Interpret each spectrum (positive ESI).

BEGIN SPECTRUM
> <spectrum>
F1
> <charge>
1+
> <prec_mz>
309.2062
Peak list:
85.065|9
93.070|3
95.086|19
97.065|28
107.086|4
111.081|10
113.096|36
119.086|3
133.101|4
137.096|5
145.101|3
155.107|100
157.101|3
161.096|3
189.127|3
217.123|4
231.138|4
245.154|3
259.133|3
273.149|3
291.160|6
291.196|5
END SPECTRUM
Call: The ion is C18H29O4+. Observed at 7.6 min.
Annotated peaks: 85.065 C5H9O+ | 95.086 C7H11+ | 97.065 C6H9O+ | 111.081 C7H11O+ | 113.096 C7H13O+ | 137.096 C9H13O+ | 155.107 C9H15O2+ | 231.138 C15H19O2+ (loss of C3H10O2) | 291.196 C18H27O3+ (loss of H2O)

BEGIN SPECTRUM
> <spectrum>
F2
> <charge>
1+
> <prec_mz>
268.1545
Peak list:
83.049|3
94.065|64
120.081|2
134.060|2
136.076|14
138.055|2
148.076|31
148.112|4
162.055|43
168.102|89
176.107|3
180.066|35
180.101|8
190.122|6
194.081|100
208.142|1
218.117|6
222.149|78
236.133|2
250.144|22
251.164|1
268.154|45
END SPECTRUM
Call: Likely formula C14H21NO4 ([M+H]+, ion C14H22NO4+). Observed at 7.6 min.
Annotated peaks: 94.065 C6H8N+ | 136.076 C8H10NO+ | 148.076 C9H10NO+ | 168.102 C9H14NO2+ | 180.066 C9H10NO3+ (loss of C5H12O) | 180.101 C10H14NO2+ (loss of C4H8O2) | 190.122 C12H16NO+ (loss of C2H6O3) | 194.081 C10H12NO3+ (loss of C4H10O) | 218.117 C13H16NO2+ (loss of CH6O2) | 222.149 C13H20NO2+ (loss of CH2O2) | 250.144 C14H20NO3+ (loss of H2O) | 268.154 C14H22NO4+ precursor

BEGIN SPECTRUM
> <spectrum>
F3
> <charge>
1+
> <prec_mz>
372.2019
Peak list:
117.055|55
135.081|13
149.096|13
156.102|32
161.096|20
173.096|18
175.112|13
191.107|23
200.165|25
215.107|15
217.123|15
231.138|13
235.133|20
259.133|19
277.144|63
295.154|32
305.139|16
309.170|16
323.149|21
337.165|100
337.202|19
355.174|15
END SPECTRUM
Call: The ion is C18H30NO7+. Observed at 7.7 min.
Annotated peaks: 117.055 C5H9O3+ | 135.081 C9H11O+ | 149.096 C10H13O+ | 156.102 C8H14NO2+ | 161.096 C11H13O+ | 173.096 C12H13O+ | 175.112 C12H15O+ | 191.107 C12H15O2+ | 200.165 C11H22NO2+ | 231.138 C15H19O2+ | 235.133 C14H19O3+ | 259.133 C16H19O3+ | 277.144 C16H21O4+ (loss of C2H9NO3) | 295.154 C16H23O5+ (loss of C2H7NO2) | 305.139 C17H21O5+ (loss of CH9NO2) | 309.170 C17H25O5+ (loss of CH5NO2) | 323.149 C17H23O6+ (loss of CH7NO) | 337.165 C18H25O6+ (loss of H2O + NH3)

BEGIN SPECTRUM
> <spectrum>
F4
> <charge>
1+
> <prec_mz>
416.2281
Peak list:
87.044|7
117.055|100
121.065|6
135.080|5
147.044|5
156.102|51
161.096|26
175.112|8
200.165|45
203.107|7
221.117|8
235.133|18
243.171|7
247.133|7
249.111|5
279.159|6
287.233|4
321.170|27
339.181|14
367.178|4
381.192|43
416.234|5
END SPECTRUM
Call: The ion is C20H34NO8+. Observed at 7.7 min.
Annotated peaks: 87.044 C4H7O2+ | 117.055 C5H9O3+ | 121.065 C8H9O+ | 135.080 C9H11O+ | 147.044 C9H7O2+ | 156.102 C8H14NO2+ | 161.096 C11H13O+ | 175.112 C12H15O+ | 200.165 C11H22NO2+ | 203.107 C13H15O2+ | 221.117 C13H17O3+ | 235.133 C14H19O3+ | 279.159 C16H23O4+ | 321.170 C18H25O5+ (loss of C2H9NO3) | 339.181 C18H27O6+ (loss of C2H7NO2) | 381.192 C20H29O7+ (loss of H2O + NH3)

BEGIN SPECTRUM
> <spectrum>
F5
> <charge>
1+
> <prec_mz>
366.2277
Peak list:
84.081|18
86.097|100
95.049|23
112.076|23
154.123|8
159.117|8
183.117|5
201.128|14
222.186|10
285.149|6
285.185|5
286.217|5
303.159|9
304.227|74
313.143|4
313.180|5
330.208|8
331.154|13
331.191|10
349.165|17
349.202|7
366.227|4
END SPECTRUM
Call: The ion is C20H32NO5+. Observed at 7.7 min.
Annotated peaks: 95.049 C6H7O+ | 154.123 C9H16NO+ | 159.117 C12H15+ | 183.117 C14H15+ | 201.128 C14H17O+ | 222.186 C14H24NO+ | 285.149 C18H21O3+ (loss of C2H11NO2) | 285.185 C19H25O2+ (loss of CH7NO3) | 286.217 C19H28NO+ (loss of CH4O4) | 303.159 C18H23O4+ (loss of C2H9NO) | 304.227 C19H30NO2+ (loss of CH2O3) | 313.180 C20H25O3+ (loss of 2 H2O + NH3) | 330.208 C20H28NO3+ (loss of 2 H2O) | 331.191 C20H27O4+ (loss of H2O + NH3) | 349.202 C20H29O5+ (loss of NH3) | 366.227 C20H32NO5+ precursor

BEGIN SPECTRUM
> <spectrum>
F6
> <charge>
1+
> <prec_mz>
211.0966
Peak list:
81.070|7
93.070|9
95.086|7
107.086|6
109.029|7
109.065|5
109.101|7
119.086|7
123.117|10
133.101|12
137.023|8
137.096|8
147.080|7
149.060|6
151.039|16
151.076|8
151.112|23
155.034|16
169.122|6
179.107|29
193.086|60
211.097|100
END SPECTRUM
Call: Likely formula C11H14O4 ([M+H]+, ion C11H15O4+). Observed at 7.7 min.
Annotated peaks: 81.070 C6H9+ | 93.070 C7H9+ | 95.086 C7H11+ | 107.086 C8H11+ | 109.029 C6H5O2+ | 109.065 C7H9O+ | 109.101 C8H13+ | 119.086 C9H11+ (loss of C2H4O4) | 123.117 C9H15+ (loss of C2O4) | 133.101 C10H13+ (loss of CH2O4) | 137.023 C7H5O3+ (loss of C4H10O) | 137.096 C9H13O+ (loss of C2H2O3) | 147.080 C10H11O+ (loss of CH2O2 + H2O) | 149.060 C9H9O2+ (loss of C2H6O2) | 151.039 C8H7O3+ (loss of C3H8O) | 151.076 C9H11O2+ (loss of C2H4O2) | 155.034 C7H7O4+ (loss of C4H8) | 193.086 C11H13O3+ (loss of H2O) | 211.097 C11H15O4+ precursor

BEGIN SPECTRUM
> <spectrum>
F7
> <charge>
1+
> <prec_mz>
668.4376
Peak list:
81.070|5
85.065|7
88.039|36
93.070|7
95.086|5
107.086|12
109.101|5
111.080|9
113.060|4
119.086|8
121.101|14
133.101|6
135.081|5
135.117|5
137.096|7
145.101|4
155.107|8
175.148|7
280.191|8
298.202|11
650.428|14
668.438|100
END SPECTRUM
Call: The ion is C36H62NO10+. Observed at 7.8 min.
Annotated peaks: 81.070 C6H9+ | 85.065 C5H9O+ | 88.039 C3H6NO2+ | 93.070 C7H9+ | 95.086 C7H11+ | 107.086 C8H11+ | 109.101 C8H13+ | 111.080 C7H11O+ | 113.060 C6H9O2+ | 119.086 C9H11+ | 121.101 C9H13+ | 133.101 C10H13+ | 135.081 C9H11O+ | 135.117 C10H15+ | 137.096 C9H13O+ | 145.101 C11H13+ | 155.107 C9H15O2+ | 175.148 C13H19+ | 280.191 C16H26NO3+ | 298.202 C16H28NO4+ | 650.428 C36H60NO9+ (loss of H2O) | 668.438 C36H62NO10+ precursor

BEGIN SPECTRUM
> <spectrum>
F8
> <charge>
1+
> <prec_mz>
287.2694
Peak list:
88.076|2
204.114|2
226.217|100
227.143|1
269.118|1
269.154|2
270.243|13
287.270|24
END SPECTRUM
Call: Likely formula C16H34N2O2 ([M+H]+, ion C16H35N2O2+). Observed at 7.8 min.
Candidates for C16H34N2O2 [M+H]+, with the chance of each: N-[2-(2-hydroxyethylamino)ethyl]dodecanamide, CCCCCCCCCCCC(=O)NCCNCCO, p=46% | other, p=54%
Annotated peaks: 226.217 C14H28NO+ (loss of C2H7NO) | 270.243 C16H32NO2+ (loss of NH3) | 287.270 C16H35N2O2+ precursor

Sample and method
Source given for the study: Ocean Environmental Samples
MS platform: Q Exactive
Study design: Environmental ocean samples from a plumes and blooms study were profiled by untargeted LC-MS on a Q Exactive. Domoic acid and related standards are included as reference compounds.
Run details: method: Q Exactive LC-MS
Study: 220420 PlumesBlooms EnvMetabOrbi
Repository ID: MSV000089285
